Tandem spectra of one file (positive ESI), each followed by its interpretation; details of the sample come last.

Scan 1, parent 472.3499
(70.066, 28) = C4H8N+, (72.081, 38) = C4H10N+, (84.081, 18) = C5H10N+, (86.097, 100) = C5H12N+, (101.071, 6) = C4H9N2O+, (129.102, 33) = C6H13N2O+, (130.087, 24) = C6H12NO2+, (147.113, 47) = C6H15N2O2+, (175.120, 15) = C6H15N4O2+, (178.073, 7) = C7H8N5O+, (185.165, 43) = C10H21N2O+, (213.160, 36) = C11H21N2O2+, (260.197, 35) = C12H26N3O3+, (472.349, 59) = precursor
Call: Ion C23H46N5O5+, likely [M+H]+ of C23H45N5O5; structure open. Likely class: Polypeptides. Elutes at 82 s.

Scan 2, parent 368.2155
(70.066, 15) = C4H8N+, (72.081, 15) = C4H10N+, (74.060, 15) = C3H8NO+, (84.081, 7) = C5H10N+, (86.097, 17) = C5H12N+, (110.071, 7) = C5H8N3+, (120.081, 22) = C8H10N+, (130.086, 34) = C6H12NO2+, (142.048, 62) = C4H9NNaO3+, (164.069, 14) = C7H11NNaO2+, (175.108, 26) = C7H15N2O3+, (203.103, 16) = C8H15N2O4+, (350.206, 7) = C16H29N3NaO4+ loss of H2O, (368.216, 100) = precursor
Call: Ion C16H31N3NaO5+, likely [M+Na]+ of C16H31N3O5; structure open. Likely class: Polypeptides. Another ion of the same compound would help confirm this. Elutes at 79 s.

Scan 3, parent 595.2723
(58.075, 4), (59.976, 4), (86.097, 4) = C5H12N+, (98.061, 4), (136.076, 100) = C8H10NO+, (137.079, 5), (162.056, 6) = C9H8NO2+, (201.123, 37) = C9H17N2O3+, (207.112, 6), (229.119, 24), (235.110, 7), (303.126, 5), (392.183, 10) = C19H26N3O6+
Call: Ion C26H39N6O10+, likely [M+H]+ of C26H38N6O10; structure open. Likely class: Polypeptides. Elutes at 79 s.
Structure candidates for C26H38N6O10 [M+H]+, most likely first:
CC(C)CC(NC(=O)C(N)CC(=O)O)C(=O)NC(Cc1ccc(O)cc1)C(=O)NC(C)C(=O)NC(CC(N)=O)C(=O)O (in silico) (0.12)
not listed (0.88)

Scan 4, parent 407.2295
(70.066, 9) = C4H8N+, (72.081, 16) = C4H10N+, (84.081, 37) = C5H10N+, (86.097, 6) = C5H12N+, (120.081, 100) = C8H10N+, (121.085, 6), (129.102, 55) = C6H13N2O+, (130.086, 25) = C6H12NO2+, (136.076, 9) = C8H10NO+, (147.076, 5) = C5H11N2O3+, (147.113, 46) = C6H15N2O2+, (276.172, 6) = C15H22N3O2+, (294.182, 8) = C15H24N3O3+, (407.229, 54) = precursor
Call: Ion C20H31N4O5+, likely [M+H]+ of C20H30N4O5; structure open. Likely class: Polypeptides. Elutes at 81 s.
Structure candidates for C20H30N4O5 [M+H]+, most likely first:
CC(=O)NC(C)C(=O)NC(Cc1ccccc1)C(=O)NC(CCCCN)C(=O)O (in silico) (0.22)
not listed (0.78)

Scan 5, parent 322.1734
(70.066, 9) = C4H8N+, (72.081, 7) = C4H10N+, (84.081, 7) = C5H10N+, (86.097, 22) = C5H12N+, (138.053, 27) = C5H9NNaO2+, (144.081, 2) = C10H10N+, (151.123, 17) = C9H15N2+, (175.118, 3), (209.090, 7) = C8H14N2NaO3+, (225.121, 56) = C9H18N2NaO3+ loss of C5H7NO, (235.181, 4) = C14H23N2O+ loss of H2NNaO3, (278.224, 14), (280.203, 7), (322.174, 100) = precursor
Call: Ion C14H25N3NaO4+, likely [M+Na]+ of C14H25N3O4; structure open. Elutes at 79 s.
Structure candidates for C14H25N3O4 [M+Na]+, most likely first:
Leu-Ala-Pro, CC(C)CC(N)C(=O)NC(C)C(=O)N1CCCC1C(=O)O (0.22)
Ile-Ala-Pro, CCC(C)C(N)C(=O)NC(C)C(=O)N1CCCC1C(=O)O (0.10)
not listed (0.68)

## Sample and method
Source: Mus musculus
MS platform: Q Exactive
Study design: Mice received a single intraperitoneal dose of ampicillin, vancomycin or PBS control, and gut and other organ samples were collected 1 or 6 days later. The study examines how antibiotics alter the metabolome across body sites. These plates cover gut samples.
Sample metadata: extract: methanol-water (1:1); method: reverse phase C18, positive ESI, Q Exactive; material: caecum
Data set: ABX 3D Mouse Plates 1-16
MassIVE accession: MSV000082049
